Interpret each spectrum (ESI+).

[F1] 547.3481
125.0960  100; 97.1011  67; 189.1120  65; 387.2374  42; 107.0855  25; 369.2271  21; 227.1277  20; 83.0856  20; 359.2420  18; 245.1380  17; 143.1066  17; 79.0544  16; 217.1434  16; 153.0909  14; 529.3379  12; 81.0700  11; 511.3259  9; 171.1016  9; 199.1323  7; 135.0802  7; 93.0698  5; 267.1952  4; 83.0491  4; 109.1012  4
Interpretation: C28H51O10+; most likely C28H50O10 as [M+H]+. No structure assigned. tR 5.0 min.
Peaks: 529.3379 C28H49O9+ | 511.3259 C28H47O8+ | 387.2374 C20H35O7+ | 369.2271 C20H33O6+ | 359.2420 C19H35O6+ | 267.1952 C16H27O3+ | 245.1380 C12H21O5+ | 227.1277 C12H19O4+ | 217.1434 C11H21O4+ | 199.1323 C11H19O3+ | 189.1120 C9H17O4+ | 171.1016 C9H15O3+ | 153.0909 C9H13O2+ | 143.1066 C8H15O2+ | 135.0802 C9H11O+ | 125.0960 C8H13O+ | 109.1012 C8H13+ | 107.0855 C8H11+ | 97.1011 C7H13+ | 93.0698 C7H9+ | 83.0856 C6H11+ | 83.0491 C5H7O+ | 81.0700 C6H9+ | 79.0544 C6H7+

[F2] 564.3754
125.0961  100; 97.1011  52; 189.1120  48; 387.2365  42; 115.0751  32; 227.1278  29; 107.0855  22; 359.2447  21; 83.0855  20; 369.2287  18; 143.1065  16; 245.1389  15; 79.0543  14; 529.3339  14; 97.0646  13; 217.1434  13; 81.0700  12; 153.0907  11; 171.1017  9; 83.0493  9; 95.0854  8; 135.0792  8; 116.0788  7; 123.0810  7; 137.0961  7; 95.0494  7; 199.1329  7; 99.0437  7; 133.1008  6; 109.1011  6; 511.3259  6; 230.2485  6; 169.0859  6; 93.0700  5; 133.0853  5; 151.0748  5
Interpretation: C28H54NO10+; most likely C28H50O10 as [M+NH4]+. No structure assigned. tR 5.0 min.
Peaks: 511.3259 C28H47O8+ | 387.2365 C20H35O7+ | 245.1389 C12H21O5+ | 230.2485 C14H32NO+ | 227.1278 C12H19O4+ | 217.1434 C11H21O4+ | 199.1329 C11H19O3+ | 189.1120 C9H17O4+ | 171.1017 C9H15O3+ | 169.0859 C9H13O3+ | 153.0907 C9H13O2+ | 151.0748 C9H11O2+ | 143.1065 C8H15O2+ | 137.0961 C9H13O+ | 133.1008 C10H13+ | 133.0853 C6H13O3+ | 125.0961 C8H13O+ | 123.0810 C8H11O+ | 115.0751 C6H11O2+ | 109.1011 C8H13+ | 107.0855 C8H11+ | 99.0437 C5H7O2+ | 97.1011 C7H13+ | 97.0646 C6H9O+ | 95.0854 C7H11+ | 95.0494 C6H7O+ | 93.0700 C7H9+ | 83.0855 C6H11+ | 83.0493 C5H7O+ | 81.0700 C6H9+ | 79.0543 C6H7+

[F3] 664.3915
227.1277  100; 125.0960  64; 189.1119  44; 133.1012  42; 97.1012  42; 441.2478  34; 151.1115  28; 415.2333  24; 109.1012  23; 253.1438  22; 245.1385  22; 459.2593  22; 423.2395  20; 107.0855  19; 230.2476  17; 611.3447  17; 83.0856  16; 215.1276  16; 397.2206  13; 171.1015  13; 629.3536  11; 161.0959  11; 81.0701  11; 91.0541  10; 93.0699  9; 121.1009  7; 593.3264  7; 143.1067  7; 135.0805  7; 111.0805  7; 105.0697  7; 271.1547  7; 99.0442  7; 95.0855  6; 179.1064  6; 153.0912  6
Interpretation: C32H58NO13+; most likely C32H54O13 as [M+NH4]+. No structure assigned. tR 5.0 min.
Peaks: 629.3536 C32H53O12+ | 611.3447 C32H51O11+ | 459.2593 C23H39O9+ | 441.2478 C23H37O8+ | 415.2333 C21H35O8+ | 397.2206 C21H33O7+ | 271.1547 C14H23O5+ | 253.1438 C14H21O4+ | 245.1385 C12H21O5+ | 230.2476 C14H32NO+ | 227.1277 C12H19O4+ | 215.1276 C11H19O4+ | 189.1119 C9H17O4+ | 179.1064 C11H15O2+ | 171.1015 C9H15O3+ | 161.0959 C11H13O+ | 153.0912 C9H13O2+ | 151.1115 C10H15O+ | 143.1067 C8H15O2+ | 135.0805 C9H11O+ | 133.1012 C10H13+ | 125.0960 C8H13O+ | 121.1009 C9H13+ | 111.0805 C7H11O+ | 109.1012 C8H13+ | 107.0855 C8H11+ | 105.0697 C8H9+ | 99.0442 C5H7O2+ | 97.1012 C7H13+ | 95.0855 C7H11+ | 93.0699 C7H9+ | 91.0541 C7H7+ | 83.0856 C6H11+ | 81.0701 C6H9+

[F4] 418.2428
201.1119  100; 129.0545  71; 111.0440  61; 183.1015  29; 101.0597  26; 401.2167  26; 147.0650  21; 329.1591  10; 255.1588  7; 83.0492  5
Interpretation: Formula C20H32O8, ion [M+NH4]+. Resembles (AA-BD)2 cylic (O=C1CCCCC(=O)OCCCCOC(=O)CCCCC(=O)OCCCCO1) but not peak for peak; possibly an isomer. tR 5.1 min.
Peaks: 401.2167 C20H33O8+ | 255.1588 C14H23O4+ | 201.1119 C10H17O4+ | 183.1015 C10H15O3+ | 147.0650 C6H11O4+ | 129.0545 C6H9O3+ | 111.0440 C6H7O2+ | 101.0597 C5H9O2+ | 83.0492 C5H7O+

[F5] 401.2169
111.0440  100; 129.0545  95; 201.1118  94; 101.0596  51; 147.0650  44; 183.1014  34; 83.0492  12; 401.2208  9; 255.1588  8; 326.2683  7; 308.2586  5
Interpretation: The ion is C20H33O8+. Likely class: Carboxylic acids and derivatives. tR 5.1 min.
Peaks: 401.2208 precursor | 255.1588 C14H23O4+ | 201.1118 C10H17O4+ | 183.1014 C10H15O3+ | 147.0650 C6H11O4+ | 129.0545 C6H9O3+ | 111.0440 C6H7O2+ | 101.0596 C5H9O2+ | 83.0492 C5H7O+

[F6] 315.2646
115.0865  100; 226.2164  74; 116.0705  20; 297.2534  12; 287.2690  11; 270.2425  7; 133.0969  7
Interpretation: C17H35N2O3+; most likely C17H34N2O3 as [M+H]+. No structure assigned. tR 5.1 min.
Peaks: 297.2534 C17H33N2O2+ | 287.2690 C16H35N2O2+ | 270.2425 C16H32NO2+ | 226.2164 C14H28NO+ | 133.0969 C5H13N2O2+ | 116.0705 C5H10NO2+ | 115.0865 C5H11N2O+

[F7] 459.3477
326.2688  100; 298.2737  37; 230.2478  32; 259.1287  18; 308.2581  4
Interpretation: Not annotated. tR 5.1 min.

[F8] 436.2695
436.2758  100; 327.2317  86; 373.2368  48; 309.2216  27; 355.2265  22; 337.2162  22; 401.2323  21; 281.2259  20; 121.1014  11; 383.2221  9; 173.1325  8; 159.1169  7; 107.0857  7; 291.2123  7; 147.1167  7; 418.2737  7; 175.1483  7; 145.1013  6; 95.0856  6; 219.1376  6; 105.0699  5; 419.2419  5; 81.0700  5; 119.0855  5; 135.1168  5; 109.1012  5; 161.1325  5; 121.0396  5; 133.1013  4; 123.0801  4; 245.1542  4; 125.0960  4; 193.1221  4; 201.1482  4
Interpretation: No annotation. tR 5.2 min.

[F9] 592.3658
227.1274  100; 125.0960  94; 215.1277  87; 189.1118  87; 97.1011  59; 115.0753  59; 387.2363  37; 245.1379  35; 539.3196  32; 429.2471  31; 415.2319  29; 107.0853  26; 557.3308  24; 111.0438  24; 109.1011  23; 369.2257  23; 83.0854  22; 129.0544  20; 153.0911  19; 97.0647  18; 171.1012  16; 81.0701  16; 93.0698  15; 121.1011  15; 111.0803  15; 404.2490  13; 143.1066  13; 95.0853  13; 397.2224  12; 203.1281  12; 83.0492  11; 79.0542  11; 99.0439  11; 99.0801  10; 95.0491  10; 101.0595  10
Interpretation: C29H54NO11+; most likely C29H50O11 as [M+NH4]+. No structure assigned. tR 5.2 min.
Peaks: 557.3308 C29H49O10+ | 539.3196 C29H47O9+ | 429.2471 C22H37O8+ | 415.2319 C21H35O8+ | 387.2363 C20H35O7+ | 369.2257 C20H33O6+ | 245.1379 C12H21O5+ | 227.1274 C12H19O4+ | 215.1277 C11H19O4+ | 203.1281 C10H19O4+ | 189.1118 C9H17O4+ | 171.1012 C9H15O3+ | 153.0911 C9H13O2+ | 143.1066 C8H15O2+ | 129.0544 C6H9O3+ | 125.0960 C8H13O+ | 121.1011 C9H13+ | 115.0753 C6H11O2+ | 111.0803 C7H11O+ | 111.0438 C6H7O2+ | 109.1011 C8H13+ | 107.0853 C8H11+ | 101.0595 C5H9O2+ | 99.0801 C6H11O+ | 99.0439 C5H7O2+ | 97.1011 C7H13+ | 97.0647 C6H9O+ | 95.0853 C7H11+ | 95.0491 C6H7O+ | 93.0698 C7H9+ | 83.0854 C6H11+ | 83.0492 C5H7O+ | 81.0701 C6H9+ | 79.0542 C6H7+

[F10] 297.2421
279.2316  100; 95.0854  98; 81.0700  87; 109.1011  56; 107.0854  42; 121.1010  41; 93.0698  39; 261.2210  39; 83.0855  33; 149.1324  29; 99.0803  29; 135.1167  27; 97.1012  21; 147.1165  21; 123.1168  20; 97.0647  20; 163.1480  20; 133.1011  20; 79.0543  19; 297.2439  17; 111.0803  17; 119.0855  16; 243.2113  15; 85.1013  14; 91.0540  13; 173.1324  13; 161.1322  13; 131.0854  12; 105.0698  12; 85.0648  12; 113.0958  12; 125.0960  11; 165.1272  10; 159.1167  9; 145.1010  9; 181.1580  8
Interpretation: The ion is C18H33O3+. tR 5.2 min.
Peaks: 297.2439 precursor | 279.2316 C18H31O2+ | 261.2210 C18H29O+ | 243.2113 C18H27+ | 181.1580 C12H21O+ | 165.1272 C11H17O+ | 163.1480 C12H19+ | 161.1322 C12H17+ | 159.1167 C12H15+ | 149.1324 C11H17+ | 147.1165 C11H15+ | 145.1010 C11H13+ | 135.1167 C10H15+ | 133.1011 C10H13+ | 131.0854 C10H11+ | 125.0960 C8H13O+ | 123.1168 C9H15+ | 121.1010 C9H13+ | 119.0855 C9H11+ | 113.0958 C7H13O+ | 111.0803 C7H11O+ | 109.1011 C8H13+ | 107.0854 C8H11+ | 105.0698 C8H9+ | 99.0803 C6H11O+ | 97.1012 C7H13+ | 97.0647 C6H9O+ | 95.0854 C7H11+ | 93.0698 C7H9+ | 91.0540 C7H7+ | 85.1013 C6H13+ | 85.0648 C5H9O+ | 83.0855 C6H11+ | 81.0700 C6H9+ | 79.0543 C6H7+

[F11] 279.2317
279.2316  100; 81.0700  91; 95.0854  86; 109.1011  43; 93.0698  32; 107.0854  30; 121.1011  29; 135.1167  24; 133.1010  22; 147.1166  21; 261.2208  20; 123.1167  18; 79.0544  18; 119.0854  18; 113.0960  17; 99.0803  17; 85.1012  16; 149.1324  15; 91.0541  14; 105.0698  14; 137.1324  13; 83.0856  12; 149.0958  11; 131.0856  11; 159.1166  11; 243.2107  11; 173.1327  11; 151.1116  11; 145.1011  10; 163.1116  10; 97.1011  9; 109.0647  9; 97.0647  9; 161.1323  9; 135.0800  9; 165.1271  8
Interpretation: The ion is C18H31O2+. Likely class: Fatty Acyls. tR 5.2 min.
Peaks: 279.2316 precursor | 261.2208 C18H29O+ | 243.2107 C18H27+ | 165.1271 C11H17O+ | 163.1116 C11H15O+ | 161.1323 C12H17+ | 151.1116 C10H15O+ | 149.1324 C11H17+ | 149.0958 C10H13O+ | 147.1166 C11H15+ | 145.1011 C11H13+ | 137.1324 C10H17+ | 135.1167 C10H15+ | 135.0800 C9H11O+ | 133.1010 C10H13+ | 131.0856 C10H11+ | 123.1167 C9H15+ | 121.1011 C9H13+ | 119.0854 C9H11+ | 113.0960 C7H13O+ | 109.1011 C8H13+ | 109.0647 C7H9O+ | 107.0854 C8H11+ | 105.0698 C8H9+ | 99.0803 C6H11O+ | 97.1011 C7H13+ | 97.0647 C6H9O+ | 95.0854 C7H11+ | 93.0698 C7H9+ | 91.0541 C7H7+ | 85.1012 C6H13+ | 83.0856 C6H11+ | 81.0700 C6H9+ | 79.0544 C6H7+

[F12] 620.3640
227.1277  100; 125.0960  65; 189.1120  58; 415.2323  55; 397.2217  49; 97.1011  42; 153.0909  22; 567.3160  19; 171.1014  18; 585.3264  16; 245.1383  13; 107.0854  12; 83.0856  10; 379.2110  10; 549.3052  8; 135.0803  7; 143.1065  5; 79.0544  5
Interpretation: Ion formula probably C30H54NO12+. tR 5.2 min.
Peaks: 585.3264 C30H49O11+ | 567.3160 C30H47O10+ | 549.3052 C30H45O9+ | 415.2323 C21H35O8+ | 397.2217 C21H33O7+ | 245.1383 C12H21O5+ | 227.1277 C12H19O4+ | 189.1120 C9H17O4+ | 171.1014 C9H15O3+ | 153.0909 C9H13O2+ | 143.1065 C8H15O2+ | 135.0803 C9H11O+ | 125.0960 C8H13O+ | 107.0854 C8H11+ | 97.1011 C7H13+ | 83.0856 C6H11+ | 79.0544 C6H7+

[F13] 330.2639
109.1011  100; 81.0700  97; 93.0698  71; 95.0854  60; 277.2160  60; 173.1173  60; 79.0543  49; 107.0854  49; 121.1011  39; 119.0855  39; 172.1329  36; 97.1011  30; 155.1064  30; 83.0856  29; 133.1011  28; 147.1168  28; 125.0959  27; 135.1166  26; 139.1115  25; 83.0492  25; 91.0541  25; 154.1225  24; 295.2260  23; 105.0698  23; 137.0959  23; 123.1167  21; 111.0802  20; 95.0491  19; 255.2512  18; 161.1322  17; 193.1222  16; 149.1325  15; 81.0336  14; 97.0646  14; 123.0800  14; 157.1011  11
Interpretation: The ion is C18H36NO4+. tR 5.2 min.
Peaks: 295.2260 C18H31O3+ | 277.2160 C18H29O2+ | 173.1173 C9H17O3+ | 172.1329 C9H18NO2+ | 161.1322 C12H17+ | 157.1011 C12H13+ | 155.1064 C9H15O2+ | 154.1225 C9H16NO+ | 149.1325 C11H17+ | 147.1168 C11H15+ | 139.1115 C9H15O+ | 137.0959 C9H13O+ | 135.1166 C10H15+ | 133.1011 C10H13+ | 125.0959 C8H13O+ | 123.1167 C9H15+ | 123.0800 C8H11O+ | 121.1011 C9H13+ | 119.0855 C9H11+ | 111.0802 C7H11O+ | 109.1011 C8H13+ | 107.0854 C8H11+ | 105.0698 C8H9+ | 97.1011 C7H13+ | 97.0646 C6H9O+ | 95.0854 C7H11+ | 95.0491 C6H7O+ | 93.0698 C7H9+ | 91.0541 C7H7+ | 83.0856 C6H11+ | 83.0492 C5H7O+ | 81.0700 C6H9+ | 81.0336 C5H5O+ | 79.0543 C6H7+

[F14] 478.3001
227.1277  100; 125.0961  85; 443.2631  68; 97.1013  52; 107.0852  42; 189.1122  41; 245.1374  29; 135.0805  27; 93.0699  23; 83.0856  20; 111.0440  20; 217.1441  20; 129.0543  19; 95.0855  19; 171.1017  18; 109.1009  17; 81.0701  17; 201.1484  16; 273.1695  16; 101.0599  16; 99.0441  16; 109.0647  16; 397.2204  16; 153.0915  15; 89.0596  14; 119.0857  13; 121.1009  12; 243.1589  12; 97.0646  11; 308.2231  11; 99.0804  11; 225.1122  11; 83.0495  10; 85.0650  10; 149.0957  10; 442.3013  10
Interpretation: C23H44NO9+; most likely C23H40O9 as [M+NH4]+. No structure assigned. Likely class: Glycerolipids. tR 5.2 min.
Peaks: 443.2631 C23H39O8+ | 397.2204 C21H33O7+ | 273.1695 C14H25O5+ | 245.1374 C12H21O5+ | 243.1589 C13H23O4+ | 227.1277 C12H19O4+ | 225.1122 C12H17O4+ | 217.1441 C11H21O4+ | 201.1484 C11H21O3+ | 189.1122 C9H17O4+ | 171.1017 C9H15O3+ | 153.0915 C9H13O2+ | 149.0957 C10H13O+ | 135.0805 C9H11O+ | 129.0543 C6H9O3+ | 125.0961 C8H13O+ | 121.1009 C9H13+ | 119.0857 C9H11+ | 111.0440 C6H7O2+ | 109.1009 C8H13+ | 109.0647 C7H9O+ | 107.0852 C8H11+ | 101.0599 C5H9O2+ | 99.0804 C6H11O+ | 99.0441 C5H7O2+ | 97.1013 C7H13+ | 97.0646 C6H9O+ | 95.0855 C7H11+ | 93.0699 C7H9+ | 89.0596 C4H9O2+ | 85.0650 C5H9O+ | 83.0856 C6H11+ | 83.0495 C5H7O+ | 81.0701 C6H9+
Candidates for C23H40O9 [M+NH4]+, with the chance of each: CCOC(=O)CCCCCCCC(=O)OCC(O)COC(=O)CCCCCCCC(=O)O (in silico) (0.08) | CCOC(=O)CCCCCCCC(=O)OCC(CO)OC(=O)CCCCCCCC(=O)O (in silico) (0.06) | CCOC(=O)CCCCCCCC(=O)OC(CO)COC(=O)CCCCCCCC(=O)O (in silico) (0.03) | not listed (0.83)

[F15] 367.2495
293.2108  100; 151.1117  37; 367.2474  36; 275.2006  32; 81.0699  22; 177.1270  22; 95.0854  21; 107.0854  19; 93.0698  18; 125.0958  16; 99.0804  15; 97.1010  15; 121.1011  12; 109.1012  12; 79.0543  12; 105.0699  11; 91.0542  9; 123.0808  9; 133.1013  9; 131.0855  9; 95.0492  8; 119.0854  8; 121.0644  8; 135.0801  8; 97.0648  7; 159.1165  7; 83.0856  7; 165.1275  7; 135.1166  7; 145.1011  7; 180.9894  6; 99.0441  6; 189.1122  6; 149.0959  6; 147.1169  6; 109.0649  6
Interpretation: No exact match. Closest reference: FA 18:2;O3 ([M+H-H2O]+ 311.2217), shifted by +56.0262 (+C3H4O). 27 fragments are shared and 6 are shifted. Ion formula C21H35O5+. The link is tentative. tR 5.3 min.
Peaks: 367.2474 precursor | 293.2108 C18H29O3+ | 275.2006 C18H27O2+ | 177.1270 C12H17O+ | 165.1275 C11H17O+ | 159.1165 C12H15+ | 151.1117 C10H15O+ | 149.0959 C10H13O+ | 147.1169 C11H15+ | 145.1011 C11H13+ | 135.1166 C10H15+ | 135.0801 C9H11O+ | 133.1013 C10H13+ | 131.0855 C10H11+ | 125.0958 C8H13O+ | 123.0808 C8H11O+ | 121.1011 C9H13+ | 119.0854 C9H11+ | 109.1012 C8H13+ | 109.0649 C7H9O+ | 107.0854 C8H11+ | 105.0699 C8H9+ | 97.1010 C7H13+ | 97.0648 C6H9O+ | 95.0854 C7H11+ | 95.0492 C6H7O+ | 93.0698 C7H9+ | 91.0542 C7H7+ | 83.0856 C6H11+ | 81.0699 C6H9+ | 79.0543 C6H7+

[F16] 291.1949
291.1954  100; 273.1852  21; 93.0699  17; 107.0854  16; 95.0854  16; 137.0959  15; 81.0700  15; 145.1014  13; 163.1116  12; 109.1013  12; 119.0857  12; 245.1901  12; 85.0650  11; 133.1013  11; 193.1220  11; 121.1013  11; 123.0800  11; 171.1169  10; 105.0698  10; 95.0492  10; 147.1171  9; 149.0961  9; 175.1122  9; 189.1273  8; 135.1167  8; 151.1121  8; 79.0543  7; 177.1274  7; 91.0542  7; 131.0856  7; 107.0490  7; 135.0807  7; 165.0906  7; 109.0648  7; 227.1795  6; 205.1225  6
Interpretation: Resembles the [M+H]+ spectrum of 1,7,7-Trimethyl-1,2,3,3a,5a,6,7,8-Octahydrocyclopenta[c]pentalene-4-Carboxylic Acid (CC1CCC2C(C(=O)O)=CC3CC(C)(C)CC132, m/z 235.1693); the precursor differs by +C3H4O. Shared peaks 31, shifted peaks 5. Formula C18H26O3, [M+H]+. The scaffold is a hypothesis. tR 5.3 min.
Peaks: 291.1954 precursor | 273.1852 C18H25O2+ | 245.1901 C17H25O+ | 205.1225 C13H17O2+ | 193.1220 C12H17O2+ | 189.1273 C13H17O+ | 177.1274 C12H17O+ | 175.1122 C12H15O+ | 171.1169 C13H15+ | 163.1116 C11H15O+ | 151.1121 C10H15O+ | 149.0961 C10H13O+ | 147.1171 C11H15+ | 145.1014 C11H13+ | 137.0959 C9H13O+ | 135.1167 C10H15+ | 135.0807 C9H11O+ | 133.1013 C10H13+ | 131.0856 C10H11+ | 123.0800 C8H11O+ | 121.1013 C9H13+ | 119.0857 C9H11+ | 109.1013 C8H13+ | 107.0854 C8H11+ | 105.0698 C8H9+ | 95.0854 C7H11+ | 93.0699 C7H9+ | 91.0542 C7H7+ | 81.0700 C6H9+ | 79.0543 C6H7+

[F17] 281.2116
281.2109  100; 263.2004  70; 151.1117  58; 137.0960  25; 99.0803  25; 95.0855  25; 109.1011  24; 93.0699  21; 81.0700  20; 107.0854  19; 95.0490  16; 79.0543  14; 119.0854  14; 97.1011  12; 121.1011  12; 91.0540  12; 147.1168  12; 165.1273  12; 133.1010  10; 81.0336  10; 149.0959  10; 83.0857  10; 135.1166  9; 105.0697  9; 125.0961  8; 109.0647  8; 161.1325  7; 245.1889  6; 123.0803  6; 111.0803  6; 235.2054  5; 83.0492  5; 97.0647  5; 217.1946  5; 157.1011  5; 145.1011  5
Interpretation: Level 3: related to the [M+H]+ ion of 8-[3-oxo-2-[(E)-pent-2-enyl]cyclopenten-1-yl]octanoic acid, CCC=CCC1=C(CCCCCCCC(=O)O)CCC1=O, with -C (-12.0000 Da). 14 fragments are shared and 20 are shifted. Ion C17H29O3+, neutral C17H28O3. The scaffold is a hypothesis. tR 5.3 min.
Peaks: 281.2109 precursor | 263.2004 C17H27O2+ | 245.1889 C17H25O+ | 235.2054 C16H27O+ | 165.1273 C11H17O+ | 161.1325 C12H17+ | 151.1117 C10H15O+ | 149.0959 C10H13O+ | 147.1168 C11H15+ | 145.1011 C11H13+ | 137.0960 C9H13O+ | 135.1166 C10H15+ | 133.1010 C10H13+ | 125.0961 C8H13O+ | 123.0803 C8H11O+ | 121.1011 C9H13+ | 119.0854 C9H11+ | 111.0803 C7H11O+ | 109.1011 C8H13+ | 109.0647 C7H9O+ | 107.0854 C8H11+ | 105.0697 C8H9+ | 97.1011 C7H13+ | 97.0647 C6H9O+ | 95.0855 C7H11+ | 95.0490 C6H7O+ | 93.0699 C7H9+ | 91.0540 C7H7+ | 83.0857 C6H11+ | 83.0492 C5H7O+ | 81.0700 C6H9+ | 79.0543 C6H7+

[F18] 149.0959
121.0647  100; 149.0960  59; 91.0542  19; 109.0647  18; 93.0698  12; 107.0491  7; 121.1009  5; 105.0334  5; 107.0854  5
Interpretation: The ion is C10H13O+. tR 5.3 min.
Peaks: 149.0960 precursor | 121.1009 C9H13+ | 121.0647 C8H9O+ | 109.0647 C7H9O+ | 107.0854 C8H11+ | 107.0491 C7H7O+ | 105.0334 C7H5O+ | 93.0698 C7H9+ | 91.0542 C7H7+

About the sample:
Source given for the study: Homo sapiens
Mass spectrometer: Q Exactive
Study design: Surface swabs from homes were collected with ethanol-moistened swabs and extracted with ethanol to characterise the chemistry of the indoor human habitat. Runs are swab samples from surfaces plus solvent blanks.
Setting: house
Material: surface swab
Extract: ethanol
Data set: Homechem LCMS data
Repository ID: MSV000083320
